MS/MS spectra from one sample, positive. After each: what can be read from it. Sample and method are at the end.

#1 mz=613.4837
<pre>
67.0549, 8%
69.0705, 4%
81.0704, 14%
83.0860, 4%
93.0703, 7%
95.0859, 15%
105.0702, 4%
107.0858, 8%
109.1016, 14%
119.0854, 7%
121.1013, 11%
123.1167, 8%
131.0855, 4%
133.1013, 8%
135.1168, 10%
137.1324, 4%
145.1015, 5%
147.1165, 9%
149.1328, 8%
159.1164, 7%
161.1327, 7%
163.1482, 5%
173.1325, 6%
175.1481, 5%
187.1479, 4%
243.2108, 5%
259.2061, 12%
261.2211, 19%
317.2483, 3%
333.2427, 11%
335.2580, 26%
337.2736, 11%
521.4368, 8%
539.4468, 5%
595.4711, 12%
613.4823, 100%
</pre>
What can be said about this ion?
Ion formula C39H65O5+; adduct and structure open. Class: Glycerolipids. Elutes at 7.2 min.
Peaks:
- 67.0549 C5H7+
- 69.0705 C5H9+
- 81.0704 C6H9+
- 83.0860 C6H11+
- 93.0703 C7H9+
- 95.0859 C7H11+
- 105.0702 C8H9+
- 107.0858 C8H11+
- 109.1016 C8H13+
- 119.0854 C9H11+
- 121.1013 C9H13+
- 123.1167 C9H15+
- 131.0855 C10H11+
- 133.1013 C10H13+
- 135.1168 C10H15+
- 137.1324 C10H17+
- 145.1015 C11H13+
- 147.1165 C11H15+
- 149.1328 C11H17+
- 159.1164 C12H15+
- 161.1327 C12H17+
- 163.1482 C12H19+
- 173.1325 C13H17+
- 175.1481 C13H19+
- 187.1479 C14H19+
- 243.2108 C18H27+
- 259.2061 C18H27O+
- 261.2211 C18H29O+
- 317.2483 C21H33O2+
- 333.2427 C21H33O3+
- 335.2580 C21H35O3+
- 337.2736 C21H37O3+
- 521.4368 C36H57O2+
- 539.4468 C36H59O3+
- 595.4711 C39H63O4+
- 613.4823 C39H65O5+ precursor

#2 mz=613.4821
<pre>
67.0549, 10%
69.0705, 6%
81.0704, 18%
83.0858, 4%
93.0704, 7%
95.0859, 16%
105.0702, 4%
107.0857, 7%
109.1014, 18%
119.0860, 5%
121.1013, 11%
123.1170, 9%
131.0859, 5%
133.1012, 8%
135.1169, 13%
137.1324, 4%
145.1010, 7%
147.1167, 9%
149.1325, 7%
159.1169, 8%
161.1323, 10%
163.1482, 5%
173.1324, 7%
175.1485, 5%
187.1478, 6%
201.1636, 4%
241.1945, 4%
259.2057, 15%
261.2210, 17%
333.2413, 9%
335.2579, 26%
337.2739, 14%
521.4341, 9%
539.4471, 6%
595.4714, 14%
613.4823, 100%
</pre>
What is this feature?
Ion formula C39H65O5+; adduct and structure open. Class: Glycerolipids. Elutes at 7.2 min.
Peaks:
- 67.0549 C5H7+
- 69.0705 C5H9+
- 81.0704 C6H9+
- 83.0858 C6H11+
- 93.0704 C7H9+
- 95.0859 C7H11+
- 105.0702 C8H9+
- 107.0857 C8H11+
- 109.1014 C8H13+
- 119.0860 C9H11+
- 121.1013 C9H13+
- 123.1170 C9H15+
- 131.0859 C10H11+
- 133.1012 C10H13+
- 135.1169 C10H15+
- 137.1324 C10H17+
- 145.1010 C11H13+
- 147.1167 C11H15+
- 149.1325 C11H17+
- 159.1169 C12H15+
- 161.1323 C12H17+
- 163.1482 C12H19+
- 173.1324 C13H17+
- 175.1485 C13H19+
- 187.1478 C14H19+
- 201.1636 C15H21+
- 241.1945 C18H25+
- 259.2057 C18H27O+
- 261.2210 C18H29O+
- 333.2413 C21H33O3+
- 335.2579 C21H35O3+
- 337.2739 C21H37O3+
- 521.4341 C36H57O2+
- 539.4471 C36H59O3+
- 595.4714 C39H63O4+
- 613.4823 C39H65O5+ precursor

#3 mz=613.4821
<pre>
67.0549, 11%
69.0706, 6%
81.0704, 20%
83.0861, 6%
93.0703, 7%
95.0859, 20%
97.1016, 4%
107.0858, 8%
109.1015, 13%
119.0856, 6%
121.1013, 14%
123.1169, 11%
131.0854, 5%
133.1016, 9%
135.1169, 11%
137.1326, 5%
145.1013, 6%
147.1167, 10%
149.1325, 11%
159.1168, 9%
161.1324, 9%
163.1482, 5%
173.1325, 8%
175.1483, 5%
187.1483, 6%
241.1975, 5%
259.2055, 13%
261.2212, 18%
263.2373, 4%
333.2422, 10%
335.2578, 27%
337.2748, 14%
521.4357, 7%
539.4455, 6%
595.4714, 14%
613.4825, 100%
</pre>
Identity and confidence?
Ion formula C39H65O5+; adduct and structure open. Class: Glycerolipids. Elutes at 7.3 min.
Peaks:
- 67.0549 C5H7+
- 69.0706 C5H9+
- 81.0704 C6H9+
- 83.0861 C6H11+
- 93.0703 C7H9+
- 95.0859 C7H11+
- 97.1016 C7H13+
- 107.0858 C8H11+
- 109.1015 C8H13+
- 119.0856 C9H11+
- 121.1013 C9H13+
- 123.1169 C9H15+
- 131.0854 C10H11+
- 133.1016 C10H13+
- 135.1169 C10H15+
- 137.1326 C10H17+
- 145.1013 C11H13+
- 147.1167 C11H15+
- 149.1325 C11H17+
- 159.1168 C12H15+
- 161.1324 C12H17+
- 163.1482 C12H19+
- 173.1325 C13H17+
- 175.1483 C13H19+
- 187.1483 C14H19+
- 259.2055 C18H27O+
- 261.2212 C18H29O+
- 263.2373 C18H31O+
- 333.2422 C21H33O3+
- 335.2578 C21H35O3+
- 337.2748 C21H37O3+
- 521.4357 C36H57O2+
- 539.4455 C36H59O3+
- 595.4714 C39H63O4+
- 613.4825 C39H65O5+ precursor

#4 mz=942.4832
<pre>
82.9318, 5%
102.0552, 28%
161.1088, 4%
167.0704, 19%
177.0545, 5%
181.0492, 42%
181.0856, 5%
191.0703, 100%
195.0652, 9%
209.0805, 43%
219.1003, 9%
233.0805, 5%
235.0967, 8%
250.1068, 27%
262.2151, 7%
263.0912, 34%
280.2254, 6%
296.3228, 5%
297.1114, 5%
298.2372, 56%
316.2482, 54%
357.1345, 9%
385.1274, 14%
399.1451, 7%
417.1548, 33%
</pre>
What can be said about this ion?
No confident match or formula. Elutes at 7.3 min.

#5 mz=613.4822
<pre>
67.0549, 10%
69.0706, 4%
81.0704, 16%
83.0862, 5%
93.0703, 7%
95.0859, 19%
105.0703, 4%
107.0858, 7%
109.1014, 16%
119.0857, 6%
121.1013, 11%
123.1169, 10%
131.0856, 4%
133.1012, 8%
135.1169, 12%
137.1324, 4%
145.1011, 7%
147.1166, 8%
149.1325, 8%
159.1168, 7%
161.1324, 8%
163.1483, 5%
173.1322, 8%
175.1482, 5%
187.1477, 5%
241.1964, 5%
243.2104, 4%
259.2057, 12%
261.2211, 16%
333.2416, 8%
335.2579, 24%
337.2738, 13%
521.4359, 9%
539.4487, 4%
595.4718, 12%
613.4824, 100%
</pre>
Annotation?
Ion formula C39H65O5+; adduct and structure open. Class: Glycerolipids. Elutes at 7.3 min.
Peaks:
- 67.0549 C5H7+
- 69.0706 C5H9+
- 81.0704 C6H9+
- 83.0862 C6H11+
- 93.0703 C7H9+
- 95.0859 C7H11+
- 105.0703 C8H9+
- 107.0858 C8H11+
- 109.1014 C8H13+
- 119.0857 C9H11+
- 121.1013 C9H13+
- 123.1169 C9H15+
- 131.0856 C10H11+
- 133.1012 C10H13+
- 135.1169 C10H15+
- 137.1324 C10H17+
- 145.1011 C11H13+
- 147.1166 C11H15+
- 149.1325 C11H17+
- 159.1168 C12H15+
- 161.1324 C12H17+
- 163.1483 C12H19+
- 173.1322 C13H17+
- 175.1482 C13H19+
- 187.1477 C14H19+
- 243.2104 C18H27+
- 259.2057 C18H27O+
- 261.2211 C18H29O+
- 333.2416 C21H33O3+
- 335.2579 C21H35O3+
- 337.2738 C21H37O3+
- 521.4359 C36H57O2+
- 595.4718 C39H63O4+
- 613.4824 C39H65O5+ precursor

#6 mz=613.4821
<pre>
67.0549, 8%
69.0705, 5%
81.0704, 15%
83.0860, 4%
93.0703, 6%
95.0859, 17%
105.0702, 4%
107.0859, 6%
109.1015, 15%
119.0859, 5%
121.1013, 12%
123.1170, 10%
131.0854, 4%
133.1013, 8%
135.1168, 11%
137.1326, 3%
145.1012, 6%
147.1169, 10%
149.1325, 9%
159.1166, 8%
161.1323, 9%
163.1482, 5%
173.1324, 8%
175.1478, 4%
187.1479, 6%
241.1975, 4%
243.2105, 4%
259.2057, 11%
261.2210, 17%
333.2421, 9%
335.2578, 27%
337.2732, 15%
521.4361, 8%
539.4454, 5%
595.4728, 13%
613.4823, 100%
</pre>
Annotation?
Ion formula C39H65O5+; adduct and structure open. Class: Glycerolipids. Elutes at 7.3 min.
Peaks:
- 67.0549 C5H7+
- 69.0705 C5H9+
- 81.0704 C6H9+
- 83.0860 C6H11+
- 93.0703 C7H9+
- 95.0859 C7H11+
- 105.0702 C8H9+
- 107.0859 C8H11+
- 109.1015 C8H13+
- 119.0859 C9H11+
- 121.1013 C9H13+
- 123.1170 C9H15+
- 131.0854 C10H11+
- 133.1013 C10H13+
- 135.1168 C10H15+
- 137.1326 C10H17+
- 145.1012 C11H13+
- 147.1169 C11H15+
- 149.1325 C11H17+
- 159.1166 C12H15+
- 161.1323 C12H17+
- 163.1482 C12H19+
- 173.1324 C13H17+
- 175.1478 C13H19+
- 187.1479 C14H19+
- 243.2105 C18H27+
- 259.2057 C18H27O+
- 261.2210 C18H29O+
- 333.2421 C21H33O3+
- 335.2578 C21H35O3+
- 337.2732 C21H37O3+
- 521.4361 C36H57O2+
- 539.4454 C36H59O3+
- 595.4728 C39H63O4+
- 613.4823 C39H65O5+ precursor

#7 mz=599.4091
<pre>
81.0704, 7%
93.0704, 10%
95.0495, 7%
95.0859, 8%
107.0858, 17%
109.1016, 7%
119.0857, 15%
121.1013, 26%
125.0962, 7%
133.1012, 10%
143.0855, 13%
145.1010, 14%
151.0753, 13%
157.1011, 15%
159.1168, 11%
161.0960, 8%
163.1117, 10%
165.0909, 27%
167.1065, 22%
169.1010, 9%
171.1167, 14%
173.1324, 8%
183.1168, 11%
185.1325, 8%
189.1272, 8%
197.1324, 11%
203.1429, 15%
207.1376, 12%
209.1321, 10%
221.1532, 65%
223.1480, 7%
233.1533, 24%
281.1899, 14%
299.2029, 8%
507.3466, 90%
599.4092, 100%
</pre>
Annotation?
Ion formula C40H55O4+; adduct and structure open. Class: Prenol lipids. Elutes at 7.3 min.
Peaks:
- 81.0704 C6H9+
- 93.0704 C7H9+
- 95.0495 C6H7O+
- 95.0859 C7H11+
- 107.0858 C8H11+
- 109.1016 C8H13+
- 119.0857 C9H11+
- 121.1013 C9H13+
- 125.0962 C8H13O+
- 133.1012 C10H13+
- 143.0855 C11H11+
- 145.1010 C11H13+
- 151.0753 C9H11O2+
- 157.1011 C12H13+
- 159.1168 C12H15+
- 161.0960 C11H13O+
- 163.1117 C11H15O+
- 165.0909 C10H13O2+
- 167.1065 C10H15O2+
- 169.1010 C13H13+
- 171.1167 C13H15+
- 173.1324 C13H17+
- 183.1168 C14H15+
- 185.1325 C14H17+
- 189.1272 C13H17O+
- 197.1324 C15H17+
- 203.1429 C14H19O+
- 207.1376 C13H19O2+
- 209.1321 C16H17+
- 221.1532 C14H21O2+
- 223.1480 C17H19+
- 233.1533 C15H21O2+
- 281.1899 C20H25O+
- 507.3466 C33H47O4+
- 599.4092 C40H55O4+ precursor

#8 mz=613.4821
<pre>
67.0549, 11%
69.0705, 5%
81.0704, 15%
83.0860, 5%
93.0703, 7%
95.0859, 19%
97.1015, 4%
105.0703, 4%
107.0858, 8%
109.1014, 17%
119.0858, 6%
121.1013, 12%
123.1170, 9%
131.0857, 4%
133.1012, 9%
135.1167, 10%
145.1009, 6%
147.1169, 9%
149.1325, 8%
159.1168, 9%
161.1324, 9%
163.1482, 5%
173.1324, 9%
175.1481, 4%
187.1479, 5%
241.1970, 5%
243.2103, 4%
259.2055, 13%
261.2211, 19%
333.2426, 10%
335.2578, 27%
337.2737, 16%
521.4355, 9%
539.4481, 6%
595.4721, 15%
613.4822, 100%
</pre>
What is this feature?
Ion formula C39H65O5+; adduct and structure open. Class: Glycerolipids. Elutes at 7.3 min.
Peaks:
- 67.0549 C5H7+
- 69.0705 C5H9+
- 81.0704 C6H9+
- 83.0860 C6H11+
- 93.0703 C7H9+
- 95.0859 C7H11+
- 97.1015 C7H13+
- 105.0703 C8H9+
- 107.0858 C8H11+
- 109.1014 C8H13+
- 119.0858 C9H11+
- 121.1013 C9H13+
- 123.1170 C9H15+
- 131.0857 C10H11+
- 133.1012 C10H13+
- 135.1167 C10H15+
- 145.1009 C11H13+
- 147.1169 C11H15+
- 149.1325 C11H17+
- 159.1168 C12H15+
- 161.1324 C12H17+
- 163.1482 C12H19+
- 173.1324 C13H17+
- 175.1481 C13H19+
- 187.1479 C14H19+
- 243.2103 C18H27+
- 259.2055 C18H27O+
- 261.2211 C18H29O+
- 333.2426 C21H33O3+
- 335.2578 C21H35O3+
- 337.2737 C21H37O3+
- 521.4355 C36H57O2+
- 539.4481 C36H59O3+
- 595.4721 C39H63O4+
- 613.4822 C39H65O5+ precursor

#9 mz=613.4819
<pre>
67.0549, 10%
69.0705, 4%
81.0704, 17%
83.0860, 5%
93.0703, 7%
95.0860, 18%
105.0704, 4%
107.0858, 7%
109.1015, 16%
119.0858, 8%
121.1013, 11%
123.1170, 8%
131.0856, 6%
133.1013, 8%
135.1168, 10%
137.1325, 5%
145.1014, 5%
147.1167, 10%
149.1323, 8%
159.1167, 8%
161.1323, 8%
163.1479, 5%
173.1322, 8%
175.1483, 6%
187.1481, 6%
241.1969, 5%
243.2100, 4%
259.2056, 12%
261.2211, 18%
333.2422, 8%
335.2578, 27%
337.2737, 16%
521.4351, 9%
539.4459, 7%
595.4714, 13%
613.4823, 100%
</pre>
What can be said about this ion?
Ion formula C39H65O5+; adduct and structure open. Class: Glycerolipids. Elutes at 7.4 min.
Peaks:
- 67.0549 C5H7+
- 69.0705 C5H9+
- 81.0704 C6H9+
- 83.0860 C6H11+
- 93.0703 C7H9+
- 95.0860 C7H11+
- 105.0704 C8H9+
- 107.0858 C8H11+
- 109.1015 C8H13+
- 119.0858 C9H11+
- 121.1013 C9H13+
- 123.1170 C9H15+
- 131.0856 C10H11+
- 133.1013 C10H13+
- 135.1168 C10H15+
- 137.1325 C10H17+
- 145.1014 C11H13+
- 147.1167 C11H15+
- 149.1323 C11H17+
- 159.1167 C12H15+
- 161.1323 C12H17+
- 163.1479 C12H19+
- 173.1322 C13H17+
- 175.1483 C13H19+
- 187.1481 C14H19+
- 243.2100 C18H27+
- 259.2056 C18H27O+
- 261.2211 C18H29O+
- 333.2422 C21H33O3+
- 335.2578 C21H35O3+
- 337.2737 C21H37O3+
- 521.4351 C36H57O2+
- 539.4459 C36H59O3+
- 595.4714 C39H63O4+
- 613.4823 C39H65O5+ precursor

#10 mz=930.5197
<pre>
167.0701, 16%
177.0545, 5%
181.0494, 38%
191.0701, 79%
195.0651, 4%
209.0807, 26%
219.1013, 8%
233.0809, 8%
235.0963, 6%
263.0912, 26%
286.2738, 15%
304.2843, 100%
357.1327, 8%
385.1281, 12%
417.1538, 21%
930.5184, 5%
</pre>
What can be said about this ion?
Unassigned. Elutes at 7.4 min.

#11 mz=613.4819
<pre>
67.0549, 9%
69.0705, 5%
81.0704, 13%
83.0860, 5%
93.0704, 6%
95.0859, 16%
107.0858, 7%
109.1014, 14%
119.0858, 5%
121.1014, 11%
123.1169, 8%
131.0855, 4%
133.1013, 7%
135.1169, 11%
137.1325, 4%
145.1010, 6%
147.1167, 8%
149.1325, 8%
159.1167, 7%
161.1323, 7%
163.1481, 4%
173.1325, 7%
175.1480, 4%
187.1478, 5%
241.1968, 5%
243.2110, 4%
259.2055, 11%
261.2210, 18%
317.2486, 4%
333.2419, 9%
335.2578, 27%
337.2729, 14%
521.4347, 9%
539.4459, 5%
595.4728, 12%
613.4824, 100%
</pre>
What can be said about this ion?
Ion formula C39H65O5+; adduct and structure open. Class: Glycerolipids. Elutes at 7.4 min.
Peaks:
- 67.0549 C5H7+
- 69.0705 C5H9+
- 81.0704 C6H9+
- 83.0860 C6H11+
- 93.0704 C7H9+
- 95.0859 C7H11+
- 107.0858 C8H11+
- 109.1014 C8H13+
- 119.0858 C9H11+
- 121.1014 C9H13+
- 123.1169 C9H15+
- 131.0855 C10H11+
- 133.1013 C10H13+
- 135.1169 C10H15+
- 137.1325 C10H17+
- 145.1010 C11H13+
- 147.1167 C11H15+
- 149.1325 C11H17+
- 159.1167 C12H15+
- 161.1323 C12H17+
- 163.1481 C12H19+
- 173.1325 C13H17+
- 175.1480 C13H19+
- 187.1478 C14H19+
- 243.2110 C18H27+
- 259.2055 C18H27O+
- 261.2210 C18H29O+
- 317.2486 C21H33O2+
- 333.2419 C21H33O3+
- 335.2578 C21H35O3+
- 337.2729 C21H37O3+
- 521.4347 C36H57O2+
- 539.4459 C36H59O3+
- 595.4728 C39H63O4+
- 613.4824 C39H65O5+ precursor

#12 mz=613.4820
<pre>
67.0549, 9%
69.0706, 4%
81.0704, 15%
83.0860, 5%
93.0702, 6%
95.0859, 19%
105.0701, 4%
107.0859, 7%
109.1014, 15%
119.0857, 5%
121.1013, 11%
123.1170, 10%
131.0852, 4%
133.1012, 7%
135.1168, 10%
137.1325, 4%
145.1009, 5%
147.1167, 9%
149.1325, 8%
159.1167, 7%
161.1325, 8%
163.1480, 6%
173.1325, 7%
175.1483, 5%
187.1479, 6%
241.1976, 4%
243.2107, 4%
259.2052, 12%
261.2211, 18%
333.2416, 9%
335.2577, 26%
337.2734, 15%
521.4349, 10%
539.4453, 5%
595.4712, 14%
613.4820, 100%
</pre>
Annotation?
Ion formula C39H65O5+; adduct and structure open. Class: Glycerolipids. Elutes at 7.4 min.
Peaks:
- 67.0549 C5H7+
- 69.0706 C5H9+
- 81.0704 C6H9+
- 83.0860 C6H11+
- 93.0702 C7H9+
- 95.0859 C7H11+
- 105.0701 C8H9+
- 107.0859 C8H11+
- 109.1014 C8H13+
- 119.0857 C9H11+
- 121.1013 C9H13+
- 123.1170 C9H15+
- 131.0852 C10H11+
- 133.1012 C10H13+
- 135.1168 C10H15+
- 137.1325 C10H17+
- 145.1009 C11H13+
- 147.1167 C11H15+
- 149.1325 C11H17+
- 159.1167 C12H15+
- 161.1325 C12H17+
- 163.1480 C12H19+
- 173.1325 C13H17+
- 175.1483 C13H19+
- 187.1479 C14H19+
- 243.2107 C18H27+
- 259.2052 C18H27O+
- 261.2211 C18H29O+
- 333.2416 C21H33O3+
- 335.2577 C21H35O3+
- 337.2734 C21H37O3+
- 521.4349 C36H57O2+
- 539.4453 C36H59O3+
- 595.4712 C39H63O4+
- 613.4820 C39H65O5+ precursor

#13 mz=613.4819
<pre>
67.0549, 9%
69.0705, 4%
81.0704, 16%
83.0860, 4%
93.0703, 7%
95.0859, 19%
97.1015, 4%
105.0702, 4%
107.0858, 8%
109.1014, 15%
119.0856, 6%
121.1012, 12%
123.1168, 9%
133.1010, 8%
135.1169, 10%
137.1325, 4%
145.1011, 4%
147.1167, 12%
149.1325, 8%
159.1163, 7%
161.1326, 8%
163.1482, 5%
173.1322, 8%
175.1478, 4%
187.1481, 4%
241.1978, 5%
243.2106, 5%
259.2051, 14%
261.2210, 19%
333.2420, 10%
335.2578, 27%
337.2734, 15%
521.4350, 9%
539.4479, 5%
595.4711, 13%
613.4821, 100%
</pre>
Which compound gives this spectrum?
Ion formula C39H65O5+; adduct and structure open. Class: Glycerolipids. Elutes at 7.4 min.
Peaks:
- 67.0549 C5H7+
- 69.0705 C5H9+
- 81.0704 C6H9+
- 83.0860 C6H11+
- 93.0703 C7H9+
- 95.0859 C7H11+
- 97.1015 C7H13+
- 105.0702 C8H9+
- 107.0858 C8H11+
- 109.1014 C8H13+
- 119.0856 C9H11+
- 121.1012 C9H13+
- 123.1168 C9H15+
- 133.1010 C10H13+
- 135.1169 C10H15+
- 137.1325 C10H17+
- 145.1011 C11H13+
- 147.1167 C11H15+
- 149.1325 C11H17+
- 159.1163 C12H15+
- 161.1326 C12H17+
- 163.1482 C12H19+
- 173.1322 C13H17+
- 175.1478 C13H19+
- 187.1481 C14H19+
- 243.2106 C18H27+
- 259.2051 C18H27O+
- 261.2210 C18H29O+
- 333.2420 C21H33O3+
- 335.2578 C21H35O3+
- 337.2734 C21H37O3+
- 521.4350 C36H57O2+
- 539.4479 C36H59O3+
- 595.4711 C39H63O4+
- 613.4821 C39H65O5+ precursor

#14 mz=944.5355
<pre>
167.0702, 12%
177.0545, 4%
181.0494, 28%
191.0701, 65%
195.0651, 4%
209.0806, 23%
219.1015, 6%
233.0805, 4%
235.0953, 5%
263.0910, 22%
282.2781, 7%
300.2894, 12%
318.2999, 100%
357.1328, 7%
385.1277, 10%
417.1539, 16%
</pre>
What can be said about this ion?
Unassigned. Elutes at 7.4 min.

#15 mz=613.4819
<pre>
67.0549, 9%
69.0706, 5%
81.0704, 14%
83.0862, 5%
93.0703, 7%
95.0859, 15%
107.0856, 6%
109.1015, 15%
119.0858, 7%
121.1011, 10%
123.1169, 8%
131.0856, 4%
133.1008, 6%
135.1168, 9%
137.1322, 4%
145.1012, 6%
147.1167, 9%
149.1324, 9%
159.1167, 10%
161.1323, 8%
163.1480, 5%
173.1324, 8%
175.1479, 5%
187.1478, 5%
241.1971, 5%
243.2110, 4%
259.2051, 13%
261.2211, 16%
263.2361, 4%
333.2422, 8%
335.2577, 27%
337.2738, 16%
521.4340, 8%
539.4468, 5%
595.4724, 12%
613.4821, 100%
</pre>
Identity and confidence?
Ion formula C39H65O5+; adduct and structure open. Class: Glycerolipids. Elutes at 7.4 min.
Peaks:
- 67.0549 C5H7+
- 69.0706 C5H9+
- 81.0704 C6H9+
- 83.0862 C6H11+
- 93.0703 C7H9+
- 95.0859 C7H11+
- 107.0856 C8H11+
- 109.1015 C8H13+
- 119.0858 C9H11+
- 121.1011 C9H13+
- 123.1169 C9H15+
- 131.0856 C10H11+
- 133.1008 C10H13+
- 135.1168 C10H15+
- 137.1322 C10H17+
- 145.1012 C11H13+
- 147.1167 C11H15+
- 149.1324 C11H17+
- 159.1167 C12H15+
- 161.1323 C12H17+
- 163.1480 C12H19+
- 173.1324 C13H17+
- 175.1479 C13H19+
- 187.1478 C14H19+
- 243.2110 C18H27+
- 259.2051 C18H27O+
- 261.2211 C18H29O+
- 263.2361 C18H31O+
- 333.2422 C21H33O3+
- 335.2577 C21H35O3+
- 337.2738 C21H37O3+
- 521.4340 C36H57O2+
- 539.4468 C36H59O3+
- 595.4724 C39H63O4+
- 613.4821 C39H65O5+ precursor

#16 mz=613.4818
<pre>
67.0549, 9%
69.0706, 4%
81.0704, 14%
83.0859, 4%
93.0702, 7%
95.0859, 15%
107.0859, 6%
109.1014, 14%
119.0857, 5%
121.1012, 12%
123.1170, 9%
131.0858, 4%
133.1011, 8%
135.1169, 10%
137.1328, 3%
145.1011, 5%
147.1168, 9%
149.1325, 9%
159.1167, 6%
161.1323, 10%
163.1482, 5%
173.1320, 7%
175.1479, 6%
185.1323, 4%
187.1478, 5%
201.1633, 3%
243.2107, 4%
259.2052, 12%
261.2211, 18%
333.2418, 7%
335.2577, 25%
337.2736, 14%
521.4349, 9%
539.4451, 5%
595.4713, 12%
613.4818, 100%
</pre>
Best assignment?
Ion formula C39H65O5+; adduct and structure open. Class: Glycerolipids. Elutes at 7.5 min.
Peaks:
- 67.0549 C5H7+
- 69.0706 C5H9+
- 81.0704 C6H9+
- 83.0859 C6H11+
- 93.0702 C7H9+
- 95.0859 C7H11+
- 107.0859 C8H11+
- 109.1014 C8H13+
- 119.0857 C9H11+
- 121.1012 C9H13+
- 123.1170 C9H15+
- 131.0858 C10H11+
- 133.1011 C10H13+
- 135.1169 C10H15+
- 137.1328 C10H17+
- 145.1011 C11H13+
- 147.1168 C11H15+
- 149.1325 C11H17+
- 159.1167 C12H15+
- 161.1323 C12H17+
- 163.1482 C12H19+
- 173.1320 C13H17+
- 175.1479 C13H19+
- 185.1323 C14H17+
- 187.1478 C14H19+
- 201.1633 C15H21+
- 243.2107 C18H27+
- 259.2052 C18H27O+
- 261.2211 C18H29O+
- 333.2418 C21H33O3+
- 335.2577 C21H35O3+
- 337.2736 C21H37O3+
- 521.4349 C36H57O2+
- 539.4451 C36H59O3+
- 595.4713 C39H63O4+
- 613.4818 C39H65O5+ precursor

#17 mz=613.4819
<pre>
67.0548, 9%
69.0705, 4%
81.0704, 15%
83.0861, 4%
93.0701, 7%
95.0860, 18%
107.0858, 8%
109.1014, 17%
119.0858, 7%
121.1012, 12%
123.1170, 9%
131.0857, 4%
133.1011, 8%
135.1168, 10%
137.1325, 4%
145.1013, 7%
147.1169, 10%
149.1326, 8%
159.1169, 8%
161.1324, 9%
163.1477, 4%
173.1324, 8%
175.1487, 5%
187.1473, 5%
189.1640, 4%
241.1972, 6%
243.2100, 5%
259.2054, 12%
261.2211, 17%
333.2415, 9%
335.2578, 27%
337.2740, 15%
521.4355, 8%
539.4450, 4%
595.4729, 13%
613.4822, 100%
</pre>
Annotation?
Ion formula C39H65O5+; adduct and structure open. Class: Glycerolipids. Elutes at 7.5 min.
Peaks:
- 67.0548 C5H7+
- 69.0705 C5H9+
- 81.0704 C6H9+
- 83.0861 C6H11+
- 93.0701 C7H9+
- 95.0860 C7H11+
- 107.0858 C8H11+
- 109.1014 C8H13+
- 119.0858 C9H11+
- 121.1012 C9H13+
- 123.1170 C9H15+
- 131.0857 C10H11+
- 133.1011 C10H13+
- 135.1168 C10H15+
- 137.1325 C10H17+
- 145.1013 C11H13+
- 147.1169 C11H15+
- 149.1326 C11H17+
- 159.1169 C12H15+
- 161.1324 C12H17+
- 163.1477 C12H19+
- 173.1324 C13H17+
- 175.1487 C13H19+
- 187.1473 C14H19+
- 189.1640 C14H21+
- 243.2100 C18H27+
- 259.2054 C18H27O+
- 261.2211 C18H29O+
- 333.2415 C21H33O3+
- 335.2578 C21H35O3+
- 337.2740 C21H37O3+
- 521.4355 C36H57O2+
- 539.4450 C36H59O3+
- 595.4729 C39H63O4+
- 613.4822 C39H65O5+ precursor

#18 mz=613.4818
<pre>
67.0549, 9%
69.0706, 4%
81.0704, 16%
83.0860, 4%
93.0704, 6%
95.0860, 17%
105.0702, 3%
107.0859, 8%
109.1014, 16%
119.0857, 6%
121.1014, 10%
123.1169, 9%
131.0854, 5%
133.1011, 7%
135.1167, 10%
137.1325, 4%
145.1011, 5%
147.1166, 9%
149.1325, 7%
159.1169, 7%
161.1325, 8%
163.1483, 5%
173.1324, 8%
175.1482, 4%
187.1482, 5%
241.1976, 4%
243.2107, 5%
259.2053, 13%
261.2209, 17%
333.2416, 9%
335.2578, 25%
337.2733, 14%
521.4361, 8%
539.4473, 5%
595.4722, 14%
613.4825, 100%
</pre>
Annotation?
Ion formula C39H65O5+; adduct and structure open. Class: Glycerolipids. Elutes at 7.5 min.
Peaks:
- 67.0549 C5H7+
- 69.0706 C5H9+
- 81.0704 C6H9+
- 83.0860 C6H11+
- 93.0704 C7H9+
- 95.0860 C7H11+
- 105.0702 C8H9+
- 107.0859 C8H11+
- 109.1014 C8H13+
- 119.0857 C9H11+
- 121.1014 C9H13+
- 123.1169 C9H15+
- 131.0854 C10H11+
- 133.1011 C10H13+
- 135.1167 C10H15+
- 137.1325 C10H17+
- 145.1011 C11H13+
- 147.1166 C11H15+
- 149.1325 C11H17+
- 159.1169 C12H15+
- 161.1325 C12H17+
- 163.1483 C12H19+
- 173.1324 C13H17+
- 175.1482 C13H19+
- 187.1482 C14H19+
- 243.2107 C18H27+
- 259.2053 C18H27O+
- 261.2209 C18H29O+
- 333.2416 C21H33O3+
- 335.2578 C21H35O3+
- 337.2733 C21H37O3+
- 521.4361 C36H57O2+
- 539.4473 C36H59O3+
- 595.4722 C39H63O4+
- 613.4825 C39H65O5+ precursor

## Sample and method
Species: Arisaema triphyllum
Acquired on: Orbitrap Fusion
Sample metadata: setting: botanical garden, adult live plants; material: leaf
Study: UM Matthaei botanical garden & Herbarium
